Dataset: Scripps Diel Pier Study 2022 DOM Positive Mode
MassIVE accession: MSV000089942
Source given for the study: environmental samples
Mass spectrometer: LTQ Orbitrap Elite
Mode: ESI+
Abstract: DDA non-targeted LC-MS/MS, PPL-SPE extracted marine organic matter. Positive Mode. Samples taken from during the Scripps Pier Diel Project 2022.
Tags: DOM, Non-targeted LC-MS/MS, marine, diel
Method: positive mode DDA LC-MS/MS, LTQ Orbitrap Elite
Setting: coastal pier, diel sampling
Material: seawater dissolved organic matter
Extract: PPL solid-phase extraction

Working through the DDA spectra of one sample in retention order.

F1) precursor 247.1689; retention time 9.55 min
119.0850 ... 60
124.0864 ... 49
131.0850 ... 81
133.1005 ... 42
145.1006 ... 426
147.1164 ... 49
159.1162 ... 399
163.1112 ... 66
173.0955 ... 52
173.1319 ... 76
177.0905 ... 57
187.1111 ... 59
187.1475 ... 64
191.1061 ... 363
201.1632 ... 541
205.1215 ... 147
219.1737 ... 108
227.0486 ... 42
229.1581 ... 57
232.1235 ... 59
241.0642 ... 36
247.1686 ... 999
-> Composition C16H23O2+; not identified further.

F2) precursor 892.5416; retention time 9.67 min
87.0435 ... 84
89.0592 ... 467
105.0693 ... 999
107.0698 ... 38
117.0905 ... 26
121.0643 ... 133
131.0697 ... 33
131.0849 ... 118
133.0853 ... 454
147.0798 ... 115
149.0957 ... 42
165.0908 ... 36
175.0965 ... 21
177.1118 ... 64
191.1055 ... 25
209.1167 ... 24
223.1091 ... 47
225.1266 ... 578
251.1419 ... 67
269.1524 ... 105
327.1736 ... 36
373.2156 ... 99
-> Ion C48H78NO14+, likely [M+NH4]+ of C48H74O14; structure open. Class: Benzene and substituted derivatives.
Possible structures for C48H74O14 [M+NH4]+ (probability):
- 30% CC(c1ccccc1)c1ccc(OCCOCCOCCOCCOCCOCCOCCOCCOCCOCCOCCOCCOCCO)c(C(C)c2ccccc2)c1
- 70% other

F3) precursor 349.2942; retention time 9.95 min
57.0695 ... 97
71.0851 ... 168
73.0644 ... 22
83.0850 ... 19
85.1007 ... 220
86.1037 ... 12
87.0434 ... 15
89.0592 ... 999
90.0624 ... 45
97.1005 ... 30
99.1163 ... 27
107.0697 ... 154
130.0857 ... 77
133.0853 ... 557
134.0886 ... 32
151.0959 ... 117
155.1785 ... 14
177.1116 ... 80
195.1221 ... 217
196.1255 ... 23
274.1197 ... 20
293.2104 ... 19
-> Ion C19H41O5+, likely [M+H]+ of C19H40O5; structure open. Class: Organooxygen compounds.
Possible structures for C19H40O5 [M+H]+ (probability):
- 30% 2-[2-[2-(2-undecoxyethoxy)ethoxy]ethoxy]ethanol, CCCCCCCCCCCOCCOCCOCCOCCO
- 6% 2-[2-[2-[2-(3-methyldecoxy)ethoxy]ethoxy]ethoxy]ethanol, CCCCCCCC(C)CCOCCOCCOCCOCCO
- 5% 2-[2-[2-[2-(2-methyldecoxy)ethoxy]ethoxy]ethoxy]ethanol, CCCCCCCCC(C)COCCOCCOCCOCCO
- 4% 2-[2-[2-[2-(9-methyldecoxy)ethoxy]ethoxy]ethoxy]ethanol, CC(C)CCCCCCCCOCCOCCOCCOCCO
- 3% 2-[2-[2-[2-(4-methyldecoxy)ethoxy]ethoxy]ethoxy]ethanol, CCCCCCC(C)CCCOCCOCCOCCOCCO
- 52% other

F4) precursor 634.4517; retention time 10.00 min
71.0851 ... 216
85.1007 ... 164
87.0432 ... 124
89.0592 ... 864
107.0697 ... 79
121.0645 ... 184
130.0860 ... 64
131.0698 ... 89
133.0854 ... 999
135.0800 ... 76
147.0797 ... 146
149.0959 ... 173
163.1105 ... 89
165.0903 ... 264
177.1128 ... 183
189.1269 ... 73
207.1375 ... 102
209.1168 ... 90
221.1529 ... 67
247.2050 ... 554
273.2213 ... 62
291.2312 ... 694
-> Composition C33H64NO10+; not identified further.

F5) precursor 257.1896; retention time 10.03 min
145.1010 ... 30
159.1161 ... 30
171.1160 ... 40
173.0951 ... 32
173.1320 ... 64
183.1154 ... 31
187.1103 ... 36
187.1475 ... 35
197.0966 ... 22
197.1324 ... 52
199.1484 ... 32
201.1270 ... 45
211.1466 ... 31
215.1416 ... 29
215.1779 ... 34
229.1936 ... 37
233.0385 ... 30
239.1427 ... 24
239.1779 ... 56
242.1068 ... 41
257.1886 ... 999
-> Composition C18H25O+; not identified further.

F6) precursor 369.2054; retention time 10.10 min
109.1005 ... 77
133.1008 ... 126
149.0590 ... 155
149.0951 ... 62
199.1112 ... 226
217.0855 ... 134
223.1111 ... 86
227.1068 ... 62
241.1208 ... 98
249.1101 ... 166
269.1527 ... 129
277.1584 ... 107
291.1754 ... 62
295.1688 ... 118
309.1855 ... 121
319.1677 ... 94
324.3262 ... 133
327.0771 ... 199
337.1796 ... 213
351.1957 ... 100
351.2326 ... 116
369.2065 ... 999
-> Composition C23H29O4+; not identified further.

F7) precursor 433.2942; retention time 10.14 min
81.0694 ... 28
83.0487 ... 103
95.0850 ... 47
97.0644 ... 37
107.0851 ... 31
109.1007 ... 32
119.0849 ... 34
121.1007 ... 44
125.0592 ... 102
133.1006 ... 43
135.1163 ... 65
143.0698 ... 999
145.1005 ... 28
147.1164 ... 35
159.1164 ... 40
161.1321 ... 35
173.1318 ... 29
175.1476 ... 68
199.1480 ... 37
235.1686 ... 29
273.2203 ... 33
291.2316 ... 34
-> Composition C26H41O5+; not identified further.

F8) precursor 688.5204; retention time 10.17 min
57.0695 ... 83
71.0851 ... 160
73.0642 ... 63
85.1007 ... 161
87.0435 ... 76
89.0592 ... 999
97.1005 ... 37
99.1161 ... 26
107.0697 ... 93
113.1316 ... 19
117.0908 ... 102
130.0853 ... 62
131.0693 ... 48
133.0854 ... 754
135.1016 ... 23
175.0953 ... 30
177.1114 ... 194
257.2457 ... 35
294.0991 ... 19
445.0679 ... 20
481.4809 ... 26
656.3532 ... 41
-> Ion C34H74NO12+, likely [M+NH4]+ of C34H70O12; structure open. Class: Organooxygen compounds.
Possible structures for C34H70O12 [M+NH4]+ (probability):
- 30% CCCCCCCCCCCCOCCOCCOCCOCCOCCOCCOCCOCCOCCOCCOCCO
- 70% other
